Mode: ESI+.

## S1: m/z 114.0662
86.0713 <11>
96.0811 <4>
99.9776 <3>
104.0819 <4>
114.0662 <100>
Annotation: C4H8N3O+; most likely C4H7N3O as [M+H]+. No structure assigned. Confidence 0.93. Retention 9.4 min.
Candidates for C4H7N3O [M+H]+, with the chance of each: 0.27 Creatinine, Cn1cc(O)nc1N; 0.73 not listed
Peaks: 114.0662 C4H8N3O+ precursor; 86.0713 C3H8N3+ loss of CO

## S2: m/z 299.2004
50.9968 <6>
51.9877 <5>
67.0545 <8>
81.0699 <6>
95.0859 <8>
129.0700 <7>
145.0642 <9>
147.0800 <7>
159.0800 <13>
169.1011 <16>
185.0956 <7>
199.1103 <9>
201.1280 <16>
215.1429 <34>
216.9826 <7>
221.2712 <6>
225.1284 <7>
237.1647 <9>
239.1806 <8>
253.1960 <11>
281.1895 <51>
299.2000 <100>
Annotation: Composition C20H27O2+; not identified further. Confidence 1.00. Retention 4.5 min.
Peaks: 299.2000 C20H27O2+ precursor; 281.1895 C20H25O+ loss of H2O; 253.1960 C19H25+ loss of CH2O2; 237.1647 C18H21+ loss of C2H6O2; 225.1284 C16H17O+ loss of C4H10O; 215.1429 C15H19O+ loss of C5H8O; 201.1280 C14H17O+ loss of C6H10O; 185.0956 C13H13O+ loss of C7H14O; 169.1011 C13H13+ loss of C7H14O2; 159.0800 C11H11O+ loss of C9H16O; 147.0800 C10H11O+ loss of C10H16O; 145.0642 C10H9O+ loss of C10H18O; 129.0700 C10H9+ loss of C10H18O2; 95.0859 C7H11+; 81.0699 C6H9+; 67.0545 C5H7+

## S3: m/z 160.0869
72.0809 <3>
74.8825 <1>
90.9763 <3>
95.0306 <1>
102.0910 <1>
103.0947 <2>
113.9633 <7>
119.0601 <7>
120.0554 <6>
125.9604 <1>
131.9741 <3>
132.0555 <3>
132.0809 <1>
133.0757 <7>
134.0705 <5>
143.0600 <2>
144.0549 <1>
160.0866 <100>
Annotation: Composition C9H10N3+; not identified further. Confidence 0.99. Retention 6.9 min.
Peaks: 160.0866 C9H10N3+ precursor; 144.0549 C8H6N3+ loss of CH4; 143.0600 C9H7N2+ loss of NH3; 134.0705 C7H8N3+ loss of C2H2; 133.0757 C8H9N2+ loss of HCN; 132.0555 C7H6N3+ loss of C2H4; 120.0554 C6H6N3+ loss of C3H4; 119.0601 C7H7N2+ loss of C2H3N

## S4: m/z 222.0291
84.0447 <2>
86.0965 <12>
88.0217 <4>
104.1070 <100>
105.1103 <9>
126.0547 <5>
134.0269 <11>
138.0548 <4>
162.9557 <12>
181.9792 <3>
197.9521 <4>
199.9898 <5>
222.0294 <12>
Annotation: Composition C5H14KNO4P+; not identified further. Another ion of the same compound would help confirm this. Confidence 0.97. Retention 0.3 min.
Peaks: 222.0294 C5H14KNO4P+ precursor; 162.9557 C2H5KO4P+ loss of C3H9N; 104.1070 C5H14NO+ loss of KO3P; 86.0965 C5H12N+ loss of H2KO4P

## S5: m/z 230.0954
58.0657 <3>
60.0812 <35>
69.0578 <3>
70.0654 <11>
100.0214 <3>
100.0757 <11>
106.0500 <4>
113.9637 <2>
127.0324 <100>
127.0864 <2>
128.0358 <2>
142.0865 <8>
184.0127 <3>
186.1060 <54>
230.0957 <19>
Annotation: Level 2: Ergothioneine | C9H16N3O2S | [M]+ | c1(CC(C(=O)O)[N+](C)(C)C)c[nH]c(=S)[nH]1. Retention 0.3 min.
Peaks: 230.0957 C9H16N3O2S+ precursor; 186.1060 C8H16N3S+ loss of CO2; 127.0324 C5H7N2S+ loss of C4H9NO2; 60.0812 C3H10N+ protonated trimethylamine

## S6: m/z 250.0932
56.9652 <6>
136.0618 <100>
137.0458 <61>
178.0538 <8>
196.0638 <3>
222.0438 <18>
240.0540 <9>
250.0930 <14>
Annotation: Composition C10H12N5O3+; not identified further. Another ion of the same compound would help confirm this. Confidence 0.96. Retention 0.5 min.
Peaks: 250.0930 C10H12N5O3+ precursor; 137.0458 C5H5N4O+ loss of C5H7NO2; 136.0618 C5H6N5+ loss of C5H6O3

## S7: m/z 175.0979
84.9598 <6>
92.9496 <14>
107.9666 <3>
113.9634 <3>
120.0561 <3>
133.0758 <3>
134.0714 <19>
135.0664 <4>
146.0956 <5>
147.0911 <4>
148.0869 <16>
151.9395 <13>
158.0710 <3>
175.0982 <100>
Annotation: Composition C9H11N4+; not identified further. Confidence 0.96. Retention 6.4 min.
Peaks: 175.0982 C9H11N4+ precursor; 158.0710 C9H8N3+ loss of NH3; 148.0869 C8H10N3+ loss of HCN; 135.0664 C6H7N4+ loss of C3H4; 134.0714 C7H8N3+ loss of C2H3N; 133.0758 C8H9N2+ loss of CH2N2; 120.0561 C6H6N3+ loss of C3H5N

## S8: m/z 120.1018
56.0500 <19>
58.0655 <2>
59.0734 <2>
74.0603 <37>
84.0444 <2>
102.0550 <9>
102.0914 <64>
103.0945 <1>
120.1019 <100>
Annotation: Composition C5H14NO2+; not identified further. Confidence 0.99. Retention 0.2 min.
Peaks: 120.1019 C5H14NO2+ precursor; 102.0914 C5H12NO+ loss of H2O; 74.0603 C3H8NO+ loss of C2H6O; 56.0500 C3H6N+ loss of C2H8O2

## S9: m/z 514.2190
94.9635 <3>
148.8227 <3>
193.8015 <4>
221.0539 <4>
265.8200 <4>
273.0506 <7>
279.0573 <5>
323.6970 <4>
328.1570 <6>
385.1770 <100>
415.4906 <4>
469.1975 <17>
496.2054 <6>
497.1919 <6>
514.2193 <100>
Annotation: C21H37N3NaO8S+; most likely C21H37N3O8S as [M+Na]+. No structure assigned. Confidence 0.95. Retention 4.3 min.
Peaks: 514.2193 C21H37N3NaO8S+ precursor; 497.1919 C21H34N2NaO8S+ loss of NH3; 469.1975 C20H34N2NaO7S+ loss of CH3NO; 385.1770 C16H30N2NaO5S+ loss of C5H7NO3; 328.1570 C16H26NO4S+ loss of C5H11N2NaO4; 273.0506 C13H9N2O5+; 221.0539 C8H10N2NaO4+

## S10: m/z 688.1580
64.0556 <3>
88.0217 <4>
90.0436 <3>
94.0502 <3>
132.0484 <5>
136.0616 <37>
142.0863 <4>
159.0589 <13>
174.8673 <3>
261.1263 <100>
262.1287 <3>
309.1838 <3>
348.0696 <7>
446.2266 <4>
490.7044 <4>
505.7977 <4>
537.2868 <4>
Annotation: Best structure, with high confidence: 3'-Dephosphocoenzyme A, CC(C)(COP(=O)(O)OP(=O)(O)OCC1OC(n2cnc3c(N)ncnc32)C(O)C1O)C(O)C(=O)NCCC(=O)NCCS (C21H35N7O13P2S, [M+H]+). Confidence 0.97. Retention 0.5 min.
Candidates for C21H35N7O13P2S [M+H]+, with the chance of each: 0.97 3'-Dephosphocoenzyme A, CC(C)(COP(=O)(O)OP(=O)(O)OCC1OC(n2cnc3c(N)ncnc32)C(O)C1O)C(O)C(=O)NCCC(=O)NCCS; 0.03 not listed
Peaks: 159.0589 C6H11N2OS+; 142.0863 C7H12NO2+; 136.0616 C5H6N5+ protonated adenine; 132.0484 C5H10NOS+

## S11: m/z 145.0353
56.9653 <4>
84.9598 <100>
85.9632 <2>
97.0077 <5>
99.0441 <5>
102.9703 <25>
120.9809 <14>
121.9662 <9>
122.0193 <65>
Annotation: Unknown. Retention 1.4 min.

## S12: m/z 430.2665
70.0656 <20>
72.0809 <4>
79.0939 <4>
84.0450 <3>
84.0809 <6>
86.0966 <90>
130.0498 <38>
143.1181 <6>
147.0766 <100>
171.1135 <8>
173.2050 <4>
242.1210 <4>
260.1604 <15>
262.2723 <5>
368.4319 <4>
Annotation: C19H36N5O6+; most likely C19H35N5O6 as [M+H]+. No structure assigned. Confidence 0.97. Retention 2.3 min.
Peaks: 260.1604 C11H22N3O4+ loss of C8H14N2O2; 171.1135 C8H15N2O2+; 147.0766 C5H11N2O3+; 143.1181 C7H15N2O+; 130.0498 C5H8NO3+; 86.0966 C5H12N+; 84.0809 C5H10N+; 70.0656 C4H8N+

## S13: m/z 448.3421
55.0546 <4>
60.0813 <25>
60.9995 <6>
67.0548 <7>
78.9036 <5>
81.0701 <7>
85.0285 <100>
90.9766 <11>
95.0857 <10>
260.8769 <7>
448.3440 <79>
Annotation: Composition C27H46NO4+; not identified further. Confidence 1.00. Retention 6.4 min.
Peaks: 448.3440 C27H46NO4+ precursor; 95.0857 C7H11+; 85.0285 C4H5O2+; 81.0701 C6H9+; 67.0548 C5H7+; 60.0813 C3H10N+; 55.0546 C4H7+
